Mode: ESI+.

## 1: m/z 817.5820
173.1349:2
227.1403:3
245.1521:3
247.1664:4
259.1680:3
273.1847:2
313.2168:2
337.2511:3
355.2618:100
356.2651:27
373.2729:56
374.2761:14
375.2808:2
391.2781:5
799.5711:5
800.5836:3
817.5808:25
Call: Ion formula C48H81O10+; adduct and structure open. Class: Steroids and steroid derivatives. Retention time: 5.6 min.
Peak formulas, by exact mass: 817.5808 = precursor; 799.5711 = C48H79O9+; 373.2729 = C24H37O3+; 355.2618 = C24H35O2+; 247.1664 = C16H23O2+

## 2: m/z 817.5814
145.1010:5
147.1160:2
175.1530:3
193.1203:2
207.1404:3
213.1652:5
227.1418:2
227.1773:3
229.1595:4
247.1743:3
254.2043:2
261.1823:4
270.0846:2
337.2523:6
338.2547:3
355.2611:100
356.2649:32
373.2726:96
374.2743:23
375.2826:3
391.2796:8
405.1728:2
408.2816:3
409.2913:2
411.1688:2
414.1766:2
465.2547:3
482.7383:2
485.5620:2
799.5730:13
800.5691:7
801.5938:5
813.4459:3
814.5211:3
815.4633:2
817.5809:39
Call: Ion formula C48H81O10+; adduct and structure open. Class: Steroids and steroid derivatives. Retention time: 5.6 min.
Peak formulas, by exact mass: 817.5809 = precursor; 799.5730 = C48H79O9+; 373.2726 = C24H37O3+; 355.2611 = C24H35O2+; 337.2523 = C24H33O+; 261.1823 = C17H25O2+; 229.1595 = C16H21O+; 213.1652 = C16H21+; 145.1010 = C11H13+
Chance of each structure for C24H40O5 [2M+H]+: cholic acid, CC(CCC(=O)O)C1CCC2C3C(O)CC4CC(O)CCC4(C)C3CC(O)C12C: 0.30; something else: 0.70

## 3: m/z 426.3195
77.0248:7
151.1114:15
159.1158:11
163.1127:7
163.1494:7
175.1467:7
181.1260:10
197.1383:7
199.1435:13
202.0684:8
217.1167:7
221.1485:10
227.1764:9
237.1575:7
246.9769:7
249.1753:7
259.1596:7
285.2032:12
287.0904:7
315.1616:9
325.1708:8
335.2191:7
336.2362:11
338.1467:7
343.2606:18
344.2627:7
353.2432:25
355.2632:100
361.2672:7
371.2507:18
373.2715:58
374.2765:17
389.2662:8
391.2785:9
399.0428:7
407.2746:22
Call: C24H44NO5+; most likely C24H40O5 as [M+NH4]+. No structure assigned. Class: Steroids and steroid derivatives. Retention time: 5.7 min.
Peak formulas, by exact mass: 373.2715 = C24H37O3+; 355.2632 = C24H35O2+; 343.2606 = C23H35O2+; 285.2032 = C16H29O4+; 175.1467 = C13H19+; 163.1494 = C12H19+; 163.1127 = C11H15O+; 159.1158 = C12H15+; 151.1114 = C10H15O+; 77.0248 = C2H5O3+
Chance of each structure for C24H40O5 [M+NH4]+: cholic acid, CC(CCC(=O)O)C1CCC2C3C(O)CC4CC(O)CCC4(C)C3CC(O)C12C: 0.26; 1,3,12-Trihydroxycholan-24-oic acid, CC(CCC(=O)O)C1CCC2C3CCC4CC(O)CC(O)C4(C)C3CC(O)C12C: 0.06; 1beta,3alpha,7alpha-Trihydroxy-5beta-cholan-24-oic Acid, CC(CCC(=O)O)C1CCC2C3C(O)CC4CC(O)CC(O)C4(C)C3CCC12C: 0.05; CC(CCC(=O)O)C1CC(O)C2C3CCC4CC(O)CCC4(C)C3C(O)CC12C: 0.05; avicholic acid, CC(CCC(=O)O)C1C(O)CC2C3C(O)CC4CC(O)CCC4(C)C3CCC21C: 0.04; something else: 0.54

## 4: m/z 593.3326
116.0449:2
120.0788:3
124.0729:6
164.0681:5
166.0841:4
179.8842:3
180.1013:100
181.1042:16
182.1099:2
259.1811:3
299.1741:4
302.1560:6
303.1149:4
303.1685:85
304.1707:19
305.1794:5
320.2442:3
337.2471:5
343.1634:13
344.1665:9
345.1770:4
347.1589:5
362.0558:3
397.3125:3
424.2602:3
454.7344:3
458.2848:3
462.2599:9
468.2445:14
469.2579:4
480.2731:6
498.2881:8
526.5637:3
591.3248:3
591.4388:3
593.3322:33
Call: C33H45N4O6+; most likely C33H44N4O6 as [M+H]+. No structure assigned. Class: Tetrapyrroles and derivatives. Retention time: 5.7 min.
Peak formulas, by exact mass: 498.2881 = C29H40NO6+; 480.2731 = C29H38NO5+; 469.2579 = C28H37O6+; 468.2445 = C26H34N3O5+; 347.1589 = C18H23N2O5+; 344.1665 = C23H22NO2+; 305.1794 = C12H25N4O5+; 302.1560 = C21H20NO+; 180.1013 = C10H14NO2+
Chance of each structure for C33H44N4O6 [M+H]+: Urobilinogen, CCC1=C(C)C(Cc2[nH]c(Cc3[nH]c(CC4NC(=O)C(C)=C4CC)c(C)c3CCC(=O)O)c(CCC(=O)O)c2C)NC1=O: 0.47; CCC1=C(C)C(Cc2[nH]c(Cc3[nH]c(CC4NC(=O)C(CC)=C4C)c(C)c3CCC(=O)O)c(CCC(=O)O)c2C)NC1=O: 0.14; something else: 0.39

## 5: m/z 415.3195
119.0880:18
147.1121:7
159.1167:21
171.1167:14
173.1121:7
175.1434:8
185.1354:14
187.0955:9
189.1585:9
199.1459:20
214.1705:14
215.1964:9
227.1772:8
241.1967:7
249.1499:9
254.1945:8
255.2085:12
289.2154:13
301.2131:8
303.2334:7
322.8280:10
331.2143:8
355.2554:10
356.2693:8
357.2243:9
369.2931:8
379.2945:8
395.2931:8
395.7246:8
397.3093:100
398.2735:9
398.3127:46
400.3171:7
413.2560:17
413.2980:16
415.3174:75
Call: Ion formula C27H43O3+; adduct and structure open. Class: Steroids and steroid derivatives. Retention time: 5.7 min.
Peak formulas, by exact mass: 415.3174 = precursor; 397.3093 = C27H41O2+; 303.2334 = C20H31O2+; 301.2131 = C20H29O2+; 289.2154 = C19H29O2+; 255.2085 = C19H27+; 249.1499 = C15H21O3+; 241.1967 = C18H25+; 227.1772 = C17H23+; 199.1459 = C15H19+; 171.1167 = C13H15+; 159.1167 = C12H15+

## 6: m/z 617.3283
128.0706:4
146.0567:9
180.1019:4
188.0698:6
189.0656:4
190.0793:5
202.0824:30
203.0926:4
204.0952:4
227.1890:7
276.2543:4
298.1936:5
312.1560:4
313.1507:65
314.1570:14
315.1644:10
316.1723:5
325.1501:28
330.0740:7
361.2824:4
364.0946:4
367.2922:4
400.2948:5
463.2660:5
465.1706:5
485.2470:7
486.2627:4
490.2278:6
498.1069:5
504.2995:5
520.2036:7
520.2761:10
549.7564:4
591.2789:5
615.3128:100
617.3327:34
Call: No annotation. Retention time: 5.8 min.

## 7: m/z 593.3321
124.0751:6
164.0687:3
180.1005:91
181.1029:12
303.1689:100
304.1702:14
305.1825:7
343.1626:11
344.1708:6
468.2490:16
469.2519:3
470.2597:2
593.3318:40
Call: C33H45N4O6+; most likely C33H44N4O6 as [M+H]+. No structure assigned. Class: Tetrapyrroles and derivatives. Retention time: 5.8 min.
Peak formulas, by exact mass: 593.3318 = precursor; 124.0751 = C7H10NO+
Chance of each structure for C33H44N4O6 [M+H]+: Urobilinogen, CCC1=C(C)C(Cc2[nH]c(Cc3[nH]c(CC4NC(=O)C(C)=C4CC)c(C)c3CCC(=O)O)c(CCC(=O)O)c2C)NC1=O: 0.47; CCC1=C(C)C(Cc2[nH]c(Cc3[nH]c(CC4NC(=O)C(CC)=C4C)c(C)c3CCC(=O)O)c(CCC(=O)O)c2C)NC1=O: 0.14; something else: 0.39

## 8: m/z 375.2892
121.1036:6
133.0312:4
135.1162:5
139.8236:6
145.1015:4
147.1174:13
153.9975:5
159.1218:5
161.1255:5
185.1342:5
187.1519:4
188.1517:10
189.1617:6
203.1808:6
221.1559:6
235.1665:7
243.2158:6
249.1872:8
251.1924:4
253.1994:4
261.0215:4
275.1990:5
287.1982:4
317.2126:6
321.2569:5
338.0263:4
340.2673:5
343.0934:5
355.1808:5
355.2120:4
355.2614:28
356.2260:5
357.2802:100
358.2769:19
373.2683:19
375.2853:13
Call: Ion formula C24H39O3+; adduct and structure open. Class: Steroids and steroid derivatives. Retention time: 5.9 min.
Peak formulas, by exact mass: 375.2853 = precursor; 357.2802 = C24H37O2+; 321.2569 = C24H33+; 317.2126 = C20H29O3+; 287.1982 = C19H27O2+; 275.1990 = C18H27O2+; 249.1872 = C16H25O2+; 235.1665 = C15H23O2+; 203.1808 = C15H23+; 189.1617 = C14H21+; 185.1342 = C14H17+; 147.1174 = C11H15+; 135.1162 = C10H15+

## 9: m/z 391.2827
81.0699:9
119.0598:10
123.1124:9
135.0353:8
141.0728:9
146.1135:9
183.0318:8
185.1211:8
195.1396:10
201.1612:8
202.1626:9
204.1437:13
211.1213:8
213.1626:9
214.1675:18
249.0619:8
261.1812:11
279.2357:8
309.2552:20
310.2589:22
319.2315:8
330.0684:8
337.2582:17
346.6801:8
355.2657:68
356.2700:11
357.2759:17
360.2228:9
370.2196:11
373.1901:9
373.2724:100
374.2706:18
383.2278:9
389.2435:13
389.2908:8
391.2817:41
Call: Ion formula C24H39O4+; adduct and structure open. Retention time: 6.2 min.
Peak formulas, by exact mass: 391.2817 = precursor; 373.2724 = C24H37O3+; 355.2657 = C24H35O2+; 309.2552 = C23H33+; 213.1626 = C16H21+; 195.1396 = C12H19O2+; 81.0699 = C6H9+

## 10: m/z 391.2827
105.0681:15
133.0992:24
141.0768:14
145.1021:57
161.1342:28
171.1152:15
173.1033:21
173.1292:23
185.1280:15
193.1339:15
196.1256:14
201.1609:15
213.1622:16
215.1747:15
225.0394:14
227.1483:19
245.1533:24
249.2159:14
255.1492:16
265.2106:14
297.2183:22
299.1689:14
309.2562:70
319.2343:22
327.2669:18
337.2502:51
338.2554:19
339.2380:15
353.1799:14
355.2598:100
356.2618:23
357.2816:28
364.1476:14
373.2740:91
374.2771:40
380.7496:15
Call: Ion formula C24H39O4+; adduct and structure open. Class: Steroids and steroid derivatives. Retention time: 6.2 min.
Peak formulas, by exact mass: 373.2740 = C24H37O3+; 355.2598 = C24H35O2+; 337.2502 = C24H33O+; 327.2669 = C23H35O+; 309.2562 = C23H33+; 297.2183 = C21H29O+; 245.1533 = C16H21O2+; 213.1622 = C16H21+; 171.1152 = C13H15+; 145.1021 = C11H13+; 105.0681 = C8H9+
Chance of each structure for C24H38O4 [M+H]+: 3a,7k-chenodeoxy-cholic-acid, CC(CCC(=O)O)C1CCC2C3C(=O)CC4CC(O)CCC4(C)C3CCC12C: 0.26; 12-Ketolithocholic acid, CC(CCC(=O)O)C1CCC2C3CCC4CC(O)CCC4(C)C3CC(=O)C12C: 0.09; 3beta-Hydroxy-11-oxo-5beta-cholan-24-oic Acid, CC(CCC(=O)O)C1CCC2C3CCC4CC(O)CCC4(C)C3C(=O)CC12C: 0.04; something else: 0.61

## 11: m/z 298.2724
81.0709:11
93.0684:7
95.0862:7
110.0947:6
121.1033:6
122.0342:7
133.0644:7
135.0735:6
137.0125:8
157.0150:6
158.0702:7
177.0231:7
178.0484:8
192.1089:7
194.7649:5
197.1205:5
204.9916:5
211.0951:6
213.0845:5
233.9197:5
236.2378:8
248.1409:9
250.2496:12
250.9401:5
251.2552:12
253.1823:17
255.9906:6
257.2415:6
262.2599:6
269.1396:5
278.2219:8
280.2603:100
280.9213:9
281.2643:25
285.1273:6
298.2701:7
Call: Ion formula C18H36NO2+; adduct and structure open. Retention time: 6.3 min.
Peak formulas, by exact mass: 280.2603 = C18H34NO+; 236.2378 = C16H30N+; 110.0947 = C7H12N+; 95.0862 = C7H11+; 93.0684 = C7H9+; 81.0709 = C6H9+

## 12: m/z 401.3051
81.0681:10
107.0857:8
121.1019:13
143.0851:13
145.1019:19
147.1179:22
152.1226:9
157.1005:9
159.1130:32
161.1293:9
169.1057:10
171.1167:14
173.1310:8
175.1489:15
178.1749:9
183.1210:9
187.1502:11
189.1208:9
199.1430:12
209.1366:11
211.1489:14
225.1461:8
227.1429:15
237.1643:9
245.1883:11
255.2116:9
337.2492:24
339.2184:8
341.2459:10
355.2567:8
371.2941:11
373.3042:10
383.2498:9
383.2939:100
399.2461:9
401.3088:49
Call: Ion formula C26H41O3+; adduct and structure open. Class: Steroids and steroid derivatives. Retention time: 6.4 min.
Peak formulas, by exact mass: 401.3088 = precursor; 383.2939 = C26H39O2+; 371.2941 = C25H39O2+; 341.2459 = C23H33O2+; 337.2492 = C24H33O+; 255.2116 = C19H27+; 245.1883 = C17H25O+; 227.1429 = C16H19O+; 225.1461 = C13H21O3+; 211.1489 = C16H19+; 175.1489 = C13H19+; 173.1310 = C13H17+; 171.1167 = C13H15+; 157.1005 = C12H13+; 147.1179 = C11H15+; 145.1019 = C11H13+; 143.0851 = C11H11+; 121.1019 = C9H13+; 107.0857 = C8H11+; 81.0681 = C6H9+
Chance of each structure for C26H44O5 [M+H-2H2O]+: CCOC(=O)CCC(C)C1CCC2C3C(O)C(O)C4CC(O)CCC4(C)C3CCC12C: 0.16; CCOC(=O)CCC(C)C1CCC2C3C(O)CC4CC(O)CCC4(C)C3CC(O)C12C: 0.08; something else: 0.76

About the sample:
Species: Mus musculus
Instrument: maXis
Preparation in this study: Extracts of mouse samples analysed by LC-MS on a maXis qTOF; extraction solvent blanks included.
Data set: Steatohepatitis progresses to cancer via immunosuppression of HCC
Tags: HCC, NAFLD, NASH
